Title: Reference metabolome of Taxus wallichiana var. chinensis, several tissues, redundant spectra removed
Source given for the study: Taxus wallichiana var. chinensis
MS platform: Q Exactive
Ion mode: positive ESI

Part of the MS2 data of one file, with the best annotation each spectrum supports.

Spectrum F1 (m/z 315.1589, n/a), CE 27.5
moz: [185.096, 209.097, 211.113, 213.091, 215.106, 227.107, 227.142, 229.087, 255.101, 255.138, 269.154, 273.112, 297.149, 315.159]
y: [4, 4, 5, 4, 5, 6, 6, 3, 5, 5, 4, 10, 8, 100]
ann: ["C13H13O+ loss of C6H10O3", "C15H13O+ loss of C4H10O3", "C15H15O+ loss of C4H8O3", "C14H13O2+ loss of C5H10O2", "C14H15O2+ loss of C5H8O2", "C15H15O2+ loss of C4H8O2", "C16H19O+ loss of C3H4O3", "C14H13O3+ loss of C5H10O", "C16H15O3+ loss of C3H8O", "C17H19O2+ loss of C2H4O2", "C18H21O2+ loss of CH2O2", "C16H17O4+ loss of C3H6", "C19H21O3+ loss of H2O", "precursor"]
Assignment: Composition C19H23O4+; not identified further. Estimated probability 1.00.

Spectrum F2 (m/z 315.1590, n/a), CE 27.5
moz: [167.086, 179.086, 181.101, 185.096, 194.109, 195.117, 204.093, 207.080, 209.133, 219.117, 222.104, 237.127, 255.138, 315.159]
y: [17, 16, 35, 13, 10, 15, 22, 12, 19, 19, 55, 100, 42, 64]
ann: ["C13H11+ loss of C6H12O4", "C14H11+ loss of C5H12O4", "C14H13+ loss of C5H10O4", "C13H13O+ loss of C6H10O3", "C15H14+•", "C15H15+ loss of C4H8O4", "C16H12+•", null, "C16H17+ loss of C3H6O4", "C17H15+ loss of C2H8O4", "C16H14O+•", "C17H17O+ loss of C2H6O3", "C17H19O2+ loss of C2H4O2", "precursor"]
Assignment: Composition C19H23O4+; not identified further. Estimated probability 1.00.

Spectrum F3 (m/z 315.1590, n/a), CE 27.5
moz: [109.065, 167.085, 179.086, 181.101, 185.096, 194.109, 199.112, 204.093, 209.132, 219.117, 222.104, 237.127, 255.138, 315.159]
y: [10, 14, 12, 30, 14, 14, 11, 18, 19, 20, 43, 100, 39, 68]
ann: ["C7H9O+", "C13H11+ loss of C6H12O4", "C14H11+ loss of C5H12O4", "C14H13+ loss of C5H10O4", "C13H13O+ loss of C6H10O3", "C15H14+•", "C14H15O+ loss of C5H8O3", "C16H12+•", "C16H17+ loss of C3H6O4", "C17H15+ loss of C2H8O4", "C16H14O+•", "C17H17O+ loss of C2H6O3", "C17H19O2+ loss of C2H4O2", "precursor"]
Assignment: Composition C19H23O4+; not identified further. Estimated probability 1.00.

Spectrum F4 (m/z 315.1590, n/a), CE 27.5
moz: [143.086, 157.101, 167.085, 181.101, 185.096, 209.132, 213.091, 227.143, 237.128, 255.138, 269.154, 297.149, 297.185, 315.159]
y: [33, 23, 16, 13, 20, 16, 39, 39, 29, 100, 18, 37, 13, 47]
ann: ["C11H11+ loss of C8H12O4", "C12H13+ loss of C7H10O4", "C13H11+ loss of C6H12O4", "C14H13+ loss of C5H10O4", "C13H13O+ loss of C6H10O3", "C16H17+ loss of C3H6O4", "C14H13O2+ loss of C5H10O2", "C16H19O+ loss of C3H4O3", "C17H17O+ loss of C2H6O3", "C17H19O2+ loss of C2H4O2", "C18H21O2+ loss of CH2O2", "C19H21O3+ loss of H2O", null, "precursor"]
Assignment: Composition C19H23O4+; not identified further. Estimated probability 0.99.

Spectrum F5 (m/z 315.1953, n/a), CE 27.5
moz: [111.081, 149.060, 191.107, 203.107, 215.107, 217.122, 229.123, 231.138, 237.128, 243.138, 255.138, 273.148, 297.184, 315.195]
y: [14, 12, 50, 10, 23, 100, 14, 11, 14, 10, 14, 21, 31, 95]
ann: ["C7H11O+", "C9H9O2+ loss of C11H18O", "C12H15O2+ loss of C8H12O", "C13H15O2+ loss of C7H12O", "C14H15O2+ loss of C6H12O", "C14H17O2+ loss of C6H10O", "C15H17O2+ loss of C5H10O", "C15H19O2+ loss of C5H8O", "C17H17O+ loss of C3H10O2", "C16H19O2+ loss of C4H8O", "C17H19O2+ loss of C3H8O", "C17H21O3+ loss of C3H6", "C20H25O2+ loss of H2O", "precursor"]
Assignment: Composition C20H27O3+; not identified further. Estimated probability 1.00.

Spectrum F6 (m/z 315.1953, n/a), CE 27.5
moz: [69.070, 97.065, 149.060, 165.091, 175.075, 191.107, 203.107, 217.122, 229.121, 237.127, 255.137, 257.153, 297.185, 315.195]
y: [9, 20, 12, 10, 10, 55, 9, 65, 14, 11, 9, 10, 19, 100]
ann: ["C5H9+", "C6H9O+", "C9H9O2+ loss of C11H18O", "C10H13O2+ loss of C10H14O", "C11H11O2+ loss of C9H16O", "C12H15O2+ loss of C8H12O", "C13H15O2+ loss of C7H12O", "C14H17O2+ loss of C6H10O", null, "C17H17O+ loss of C3H10O2", null, "C17H21O2+ loss of C3H6O", "C20H25O2+ loss of H2O", "precursor"]
Assignment: Composition C20H27O3+; not identified further. Estimated probability 1.00.

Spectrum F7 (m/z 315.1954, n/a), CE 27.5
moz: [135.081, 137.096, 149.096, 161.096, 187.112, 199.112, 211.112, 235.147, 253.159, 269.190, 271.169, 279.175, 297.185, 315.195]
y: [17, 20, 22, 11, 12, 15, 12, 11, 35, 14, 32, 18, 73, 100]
ann: ["C9H11O+ loss of C11H16O2", "C9H13O+ loss of C11H14O2", "C10H13O+ loss of C10H14O2", "C11H13O+ loss of C9H14O2", "C13H15O+ loss of C7H12O2", "C14H15O+ loss of C6H12O2", "C15H15O+ loss of C5H12O2", null, "C18H21O+ loss of C2H6O2", "C19H25O+ loss of CH2O2", "C18H23O2+ loss of C2H4O", "C20H23O+ loss of 2 H2O", "C20H25O2+ loss of H2O", "precursor"]
Assignment: Composition C20H27O3+; not identified further. Estimated probability 0.99.

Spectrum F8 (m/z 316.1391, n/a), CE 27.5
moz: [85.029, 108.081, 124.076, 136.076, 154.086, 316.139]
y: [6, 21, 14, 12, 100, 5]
ann: ["C4H5O2+", "C7H10N+", "C7H10NO+ loss of C7H12O6", "C8H10NO+ loss of C6H12O6", "C8H12NO2+ loss of C6H10O5", "precursor"]
Assignment: Composition C14H22NO7+; not identified further. Class: Organooxygen compounds. Estimated probability 1.00.

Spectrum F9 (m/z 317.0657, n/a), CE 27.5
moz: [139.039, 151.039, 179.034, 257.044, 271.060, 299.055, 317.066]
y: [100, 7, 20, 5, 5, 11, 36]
ann: ["C7H7O3+ loss of C9H6O4", "C8H7O3+ loss of C8H6O4", "C9H7O4+ loss of C7H6O3", "C14H9O5+ loss of C2H4O2", "C15H11O5+ loss of CH2O2", "C16H11O6+ loss of H2O", "precursor"]
Assignment: Composition C16H13O7+; not identified further. Estimated probability 0.99.

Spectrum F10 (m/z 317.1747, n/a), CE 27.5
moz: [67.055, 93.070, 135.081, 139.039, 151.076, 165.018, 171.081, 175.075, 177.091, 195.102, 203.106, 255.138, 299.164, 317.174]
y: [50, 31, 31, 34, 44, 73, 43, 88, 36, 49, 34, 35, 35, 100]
ann: ["C5H7+", "C7H9+", "C9H11O+ loss of C10H14O3", "C7H7O3+ loss of C12H18O", "C9H11O2+ loss of C10H14O2", "C8H5O4+ loss of C11H20", "C12H11O+ loss of C7H14O3", "C11H11O2+ loss of C8H14O2", "C11H13O2+ loss of C8H12O2", "C11H15O3+ loss of C8H10O", "C13H15O2+ loss of C6H10O2", "C17H19O2+ loss of C2H6O2", "C19H23O3+ loss of H2O", "precursor"]
Assignment: Composition C19H25O4+; not identified further. Estimated probability 0.99.

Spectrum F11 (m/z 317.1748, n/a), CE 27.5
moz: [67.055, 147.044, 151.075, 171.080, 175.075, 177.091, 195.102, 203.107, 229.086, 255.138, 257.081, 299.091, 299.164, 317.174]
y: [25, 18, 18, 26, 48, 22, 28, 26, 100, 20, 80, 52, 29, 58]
ann: ["C5H7+", "C9H7O2+ loss of C10H18O2", "C9H11O2+ loss of C10H14O2", "C12H11O+ loss of C7H14O3", "C11H11O2+ loss of C8H14O2", "C11H13O2+ loss of C8H12O2", "C11H15O3+ loss of C8H10O", "C13H15O2+ loss of C6H10O2", "C14H13O3+ loss of C5H12O", "C17H19O2+ loss of C2H6O2", null, null, "C19H23O3+ loss of H2O", "precursor"]
Assignment: Composition C19H25O4+; not identified further. Estimated probability 0.99.

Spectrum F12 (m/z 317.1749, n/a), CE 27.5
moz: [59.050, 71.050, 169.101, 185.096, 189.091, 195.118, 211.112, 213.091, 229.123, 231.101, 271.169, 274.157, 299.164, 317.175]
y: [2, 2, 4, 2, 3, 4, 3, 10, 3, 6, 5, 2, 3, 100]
ann: ["C3H7O+", "C4H7O+", "C13H13+ loss of C6H12O4", "C13H13O+ loss of C6H12O3", "C12H13O2+ loss of C7H12O2", "C15H15+ loss of C4H10O4", "C15H15O+ loss of C4H10O3", "C14H13O2+ loss of C5H12O2", "C15H17O2+ loss of C4H8O2", "C14H15O3+ loss of C5H10O", "C18H23O2+ loss of CH2O2", "C17H22O3+•", "C19H23O3+ loss of H2O", "precursor"]
Assignment: Composition C19H25O4+; not identified further. Estimated probability 0.99.

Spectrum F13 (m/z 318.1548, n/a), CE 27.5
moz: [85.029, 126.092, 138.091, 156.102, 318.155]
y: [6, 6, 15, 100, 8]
ann: ["C4H5O2+", "C7H12NO+ loss of C7H12O6", "C8H12NO+ loss of C6H12O6", "C8H14NO2+ loss of C6H10O5", "precursor"]
Assignment: Likely formula C14H23NO7 ([M+H]+, ion C14H24NO7+). Estimated probability 0.98.

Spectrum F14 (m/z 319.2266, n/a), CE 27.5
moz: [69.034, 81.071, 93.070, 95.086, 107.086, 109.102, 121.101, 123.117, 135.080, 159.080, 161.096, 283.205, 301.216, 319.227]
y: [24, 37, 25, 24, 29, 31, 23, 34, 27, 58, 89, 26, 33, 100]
ann: ["C4H5O+", "C6H9+", "C7H9+", "C7H11+", "C8H11+", "C8H13+", "C9H13+ loss of C11H18O3", "C9H15+ loss of C11H16O3", "C9H11O+ loss of C11H20O2", "C11H11O+ loss of C9H20O2", "C11H13O+ loss of C9H18O2", "C20H27O+ loss of 2 H2O", "C20H29O2+ loss of H2O", "precursor"]
Assignment: Composition C20H31O3+; not identified further. Estimated probability 1.00.

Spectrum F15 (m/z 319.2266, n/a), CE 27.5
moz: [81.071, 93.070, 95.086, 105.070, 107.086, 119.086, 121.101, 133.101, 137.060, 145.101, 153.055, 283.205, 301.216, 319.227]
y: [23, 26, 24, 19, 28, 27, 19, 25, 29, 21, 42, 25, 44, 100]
ann: ["C6H9+", "C7H9+", "C7H11+", "C8H9+", "C8H11+", "C9H11+", "C9H13+ loss of C11H18O3", "C10H13+ loss of C10H18O3", "C8H9O2+ loss of C12H22O", "C11H13+ loss of C9H18O3", "C8H9O3+ loss of C12H22", "C20H27O+ loss of 2 H2O", "C20H29O2+ loss of H2O", "precursor"]
Assignment: Composition C20H31O3+; not identified further. Estimated probability 1.00.

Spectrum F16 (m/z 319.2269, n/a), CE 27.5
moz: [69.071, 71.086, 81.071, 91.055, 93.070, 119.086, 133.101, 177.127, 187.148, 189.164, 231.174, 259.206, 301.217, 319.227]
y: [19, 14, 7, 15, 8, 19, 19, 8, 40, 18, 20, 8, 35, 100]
ann: ["C5H9+", "C5H11+", "C6H9+", "C7H7+", "C7H9+", "C9H11+", "C10H13+ loss of C10H18O3", "C12H17O+ loss of C8H14O2", "C14H19+ loss of C6H12O3", "C14H21+ loss of C6H10O3", "C16H23O+ loss of C4H8O2", "C18H27O+ loss of C2H4O2", "C20H29O2+ loss of H2O", "precursor"]
Assignment: Composition C20H31O3+; not identified further. Estimated probability 1.00.

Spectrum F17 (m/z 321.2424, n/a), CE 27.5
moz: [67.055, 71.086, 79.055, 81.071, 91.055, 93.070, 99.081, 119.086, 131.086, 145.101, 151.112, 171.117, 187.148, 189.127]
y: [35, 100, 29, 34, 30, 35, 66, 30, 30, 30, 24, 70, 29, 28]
ann: ["C5H7+", "C5H11+", "C6H7+", "C6H9+", "C7H7+", "C7H9+", "C6H11O+", "C9H11+", "C10H11+ loss of C10H22O3", "C11H13+ loss of C9H20O3", "C10H15O+ loss of C10H18O2", "C13H15+ loss of C7H18O3", "C14H19+ loss of C6H14O3", "C13H17O+ loss of C7H16O2"]
Assignment: Composition C20H33O3+; not identified further. Estimated probability 1.00.

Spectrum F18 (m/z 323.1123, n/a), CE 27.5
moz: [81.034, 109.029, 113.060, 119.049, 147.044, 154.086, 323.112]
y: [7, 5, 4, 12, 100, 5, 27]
ann: ["C5H5O+", "C6H5O2+", "C6H9O2+", "C8H7O+", "C9H7O2+ loss of C7H12O5", null, "precursor"]
Assignment: Composition C16H19O7+; not identified further. Estimated probability 0.98.

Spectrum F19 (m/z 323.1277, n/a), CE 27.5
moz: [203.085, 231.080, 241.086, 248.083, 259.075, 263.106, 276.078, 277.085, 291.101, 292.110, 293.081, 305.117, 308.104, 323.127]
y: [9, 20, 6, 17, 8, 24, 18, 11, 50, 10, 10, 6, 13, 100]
ann: ["C16H11+ loss of C4H8O4", "C17H11O+ loss of C3H8O3", "C15H13O3+ loss of C5H6O", "C17H12O2+•", "C18H11O2+ loss of C2H8O2", "C18H15O2+ loss of C2H4O2", "C18H12O3+•", "C18H13O3+ loss of C2H6O", "C19H15O3+ loss of CH4O", "C19H16O3+•", "C18H13O4+ loss of C2H6", "C20H17O3+ loss of H2O", "C19H16O4+•", "precursor"]
Assignment: Composition C20H19O4+; not identified further. Estimated probability 1.00.

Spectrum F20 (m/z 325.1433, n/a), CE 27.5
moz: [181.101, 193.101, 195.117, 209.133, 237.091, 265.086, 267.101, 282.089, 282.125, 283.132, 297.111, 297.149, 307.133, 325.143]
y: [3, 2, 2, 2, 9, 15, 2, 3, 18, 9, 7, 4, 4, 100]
ann: ["C14H13+ loss of C6H8O4", "C15H13+ loss of C5H8O4", "C15H15+ loss of C5H6O4", "C16H17+ loss of C4H4O4", "C16H13O2+ loss of C4H8O2", "C17H13O3+ loss of C3H8O", "C17H15O3+ loss of C3H6O", "C17H14O4+•", "C18H18O3+•", "C18H19O3+ loss of C2H2O", "C18H17O4+ loss of C2H4", "C19H21O3+ loss of CO", "C20H19O3+ loss of H2O", "precursor"]
Assignment: Composition C20H21O4+; not identified further. Estimated probability 0.99.

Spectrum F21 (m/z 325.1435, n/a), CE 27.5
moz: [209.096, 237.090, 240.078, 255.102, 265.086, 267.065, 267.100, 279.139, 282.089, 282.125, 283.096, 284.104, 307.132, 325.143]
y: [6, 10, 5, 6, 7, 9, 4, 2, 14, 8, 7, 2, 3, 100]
ann: ["C15H13O+ loss of C5H8O3", "C16H13O2+ loss of C4H8O2", "C15H12O3+•", "C16H15O3+ loss of C4H6O", "C17H13O3+ loss of C3H8O", "C16H11O4+ loss of C4H10", null, "C19H19O2+ loss of CH2O2", "C17H14O4+•", "C18H18O3+•", "C17H15O4+ loss of C3H6", "C17H16O4+•", null, "precursor"]
Assignment: Composition C20H21O4+; not identified further. Estimated probability 1.00.

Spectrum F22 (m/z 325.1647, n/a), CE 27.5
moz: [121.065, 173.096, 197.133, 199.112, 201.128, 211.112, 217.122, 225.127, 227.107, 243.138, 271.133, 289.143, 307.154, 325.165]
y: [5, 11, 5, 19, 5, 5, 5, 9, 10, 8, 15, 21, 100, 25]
ann: ["C8H9O+", "C12H13O+ loss of C5H12O5", "C15H17+ loss of C2H8O6", "C14H15O+ loss of C3H10O5", "C14H17O+ loss of C3H8O5", "C15H15O+ loss of C2H10O5", "C14H17O2+ loss of C3H8O4", "C16H17O+ loss of CH8O5", "C15H15O2+ loss of C2H10O4", "C16H19O2+ loss of CH6O4", "C17H19O3+ loss of 3 H2O", "C17H21O4+ loss of 2 H2O", "C17H23O5+ loss of H2O", "precursor"]
Assignment: Likely formula C17H24O6 ([M+H]+, ion C17H25O6+). Estimated probability 0.96.

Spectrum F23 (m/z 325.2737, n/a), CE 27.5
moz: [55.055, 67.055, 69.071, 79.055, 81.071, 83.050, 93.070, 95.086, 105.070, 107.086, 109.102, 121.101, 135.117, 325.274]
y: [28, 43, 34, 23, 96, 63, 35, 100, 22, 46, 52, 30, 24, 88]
ann: ["C4H7+", "C5H7+", "C5H9+", "C6H7+", "C6H9+", "C5H7O+", "C7H9+", "C7H11+", "C8H9+", "C8H11+", "C8H13+", "C9H13+", "C10H15+ loss of C10H22O3", "precursor"]
Assignment: Composition C20H37O3+; not identified further. Estimated probability 0.99.

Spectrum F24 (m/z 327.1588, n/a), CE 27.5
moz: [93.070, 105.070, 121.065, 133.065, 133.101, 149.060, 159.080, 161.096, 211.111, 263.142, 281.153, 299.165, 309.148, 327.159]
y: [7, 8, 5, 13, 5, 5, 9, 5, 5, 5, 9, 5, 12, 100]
ann: ["C7H9+", "C8H9+", "C8H9O+", "C9H9O+ loss of C11H14O3", "C10H13+ loss of C10H10O4", "C9H9O2+ loss of C11H14O2", "C11H11O+ loss of C9H12O3", "C11H13O+ loss of C9H10O3", "C15H15O+ loss of C5H8O3", null, "C19H21O2+ loss of CH2O2", "C19H23O3+ loss of CO", "C20H21O3+ loss of H2O", "precursor"]
Assignment: Composition C20H23O4+; not identified further. Estimated probability 1.00.

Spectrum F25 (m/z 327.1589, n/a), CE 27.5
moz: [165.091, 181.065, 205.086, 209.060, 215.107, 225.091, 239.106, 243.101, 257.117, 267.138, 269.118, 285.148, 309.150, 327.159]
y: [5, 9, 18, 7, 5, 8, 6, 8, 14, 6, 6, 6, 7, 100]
ann: ["C10H13O2+ loss of C10H10O2", "C13H9O+ loss of C7H14O3", "C12H13O3+ loss of C8H10O", "C14H9O2+ loss of C6H14O2", "C14H15O2+ loss of C6H8O2", "C15H13O2+ loss of C5H10O2", "C16H15O2+ loss of C4H8O2", "C15H15O3+ loss of C5H8O", "C16H17O3+ loss of C4H6O", "C18H19O2+ loss of C2H4O2", "C17H17O3+ loss of C3H6O", "C18H21O3+ loss of C2H2O", "C20H21O3+ loss of H2O", "precursor"]
Assignment: Composition C20H23O4+; not identified further. Estimated probability 1.00.

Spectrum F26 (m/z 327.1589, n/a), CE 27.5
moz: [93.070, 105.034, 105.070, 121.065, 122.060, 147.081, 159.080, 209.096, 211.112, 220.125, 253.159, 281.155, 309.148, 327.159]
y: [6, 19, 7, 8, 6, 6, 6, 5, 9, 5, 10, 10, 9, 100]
ann: ["C7H9+", "C7H5O+", "C8H9+", "C8H9O+", null, "C10H11O+ loss of C10H12O3", "C11H11O+ loss of C9H12O3", "C15H13O+ loss of C5H10O3", "C15H15O+ loss of C5H8O3", "C17H16+•", "C18H21O+ loss of C2H2O3", "C19H21O2+ loss of CH2O2", "C20H21O3+ loss of H2O", "precursor"]
Assignment: Composition C20H23O4+; not identified further. Estimated probability 1.00.

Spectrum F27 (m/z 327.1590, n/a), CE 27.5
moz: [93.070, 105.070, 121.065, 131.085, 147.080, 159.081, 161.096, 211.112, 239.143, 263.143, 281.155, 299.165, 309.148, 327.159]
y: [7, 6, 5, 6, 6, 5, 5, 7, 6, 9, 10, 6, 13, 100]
ann: ["C7H9+", "C8H9+", "C8H9O+", "C10H11+ loss of C10H12O4", "C10H11O+ loss of C10H12O3", "C11H11O+ loss of C9H12O3", "C11H13O+ loss of C9H10O3", "C15H15O+ loss of C5H8O3", "C17H19O+ loss of C3H4O3", "C19H19O+ loss of CH2O2 + H2O", "C19H21O2+ loss of CH2O2", "C19H23O3+ loss of CO", "C20H21O3+ loss of H2O", "precursor"]
Assignment: Composition C20H23O4+; not identified further. Estimated probability 1.00.

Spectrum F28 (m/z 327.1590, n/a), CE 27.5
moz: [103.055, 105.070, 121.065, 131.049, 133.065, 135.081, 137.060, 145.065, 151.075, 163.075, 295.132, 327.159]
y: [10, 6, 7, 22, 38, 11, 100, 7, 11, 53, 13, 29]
ann: ["C8H7+", "C8H9+", "C8H9O+", "C9H7O+ loss of C11H16O3", "C9H9O+ loss of C11H14O3", "C9H11O+ loss of C11H12O3", "C8H9O2+ loss of C12H14O2", "C10H9O+ loss of C10H14O3", "C9H11O2+ loss of C11H12O2", "C10H11O2+ loss of C10H12O2", "C19H19O3+ loss of CH4O", "precursor"]
Assignment: Composition C20H23O4+; not identified further. Estimated probability 1.00.
Possible structures (probability): 0.30 Secoisolariciresinol, COc1cc(CC(CO)C(CO)Cc2ccc(O)c(OC)c2)ccc1O as [M+H-2H2O]+; 0.03 COc1ccc2c(c1)CC(C1COc3ccc(OC)cc3C1)CO2 as [M+H]+; 0.67 something else

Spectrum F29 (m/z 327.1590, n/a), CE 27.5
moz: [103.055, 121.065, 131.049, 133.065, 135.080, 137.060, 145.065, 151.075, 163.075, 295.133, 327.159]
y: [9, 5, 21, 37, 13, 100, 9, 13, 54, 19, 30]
ann: ["C8H7+", "C8H9O+", "C9H7O+ loss of C11H16O3", "C9H9O+ loss of C11H14O3", "C9H11O+ loss of C11H12O3", "C8H9O2+ loss of C12H14O2", "C10H9O+ loss of C10H14O3", "C9H11O2+ loss of C11H12O2", "C10H11O2+ loss of C10H12O2", "C19H19O3+ loss of CH4O", "precursor"]
Assignment: Composition C20H23O4+; not identified further. Estimated probability 1.00.
Possible structures (probability): 0.30 Secoisolariciresinol, COc1cc(CC(CO)C(CO)Cc2ccc(O)c(OC)c2)ccc1O as [M+H-2H2O]+; 0.03 COc1ccc2c(c1)CC(C1COc3ccc(OC)cc3C1)CO2 as [M+H]+; 0.67 something else

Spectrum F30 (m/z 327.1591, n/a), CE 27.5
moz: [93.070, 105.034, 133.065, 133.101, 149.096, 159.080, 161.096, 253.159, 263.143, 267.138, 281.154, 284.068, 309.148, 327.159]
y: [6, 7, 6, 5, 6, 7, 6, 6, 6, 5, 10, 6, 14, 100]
ann: ["C7H9+", "C7H5O+", "C9H9O+ loss of C11H14O3", "C10H13+ loss of C10H10O4", "C10H13O+ loss of C10H10O3", "C11H11O+ loss of C9H12O3", "C11H13O+ loss of C9H10O3", "C18H21O+ loss of C2H2O3", "C19H19O+ loss of CH2O2 + H2O", "C18H19O2+ loss of C2H4O2", "C19H21O2+ loss of CH2O2", null, "C20H21O3+ loss of H2O", "precursor"]
Assignment: Composition C20H23O4+; not identified further. Estimated probability 1.00.
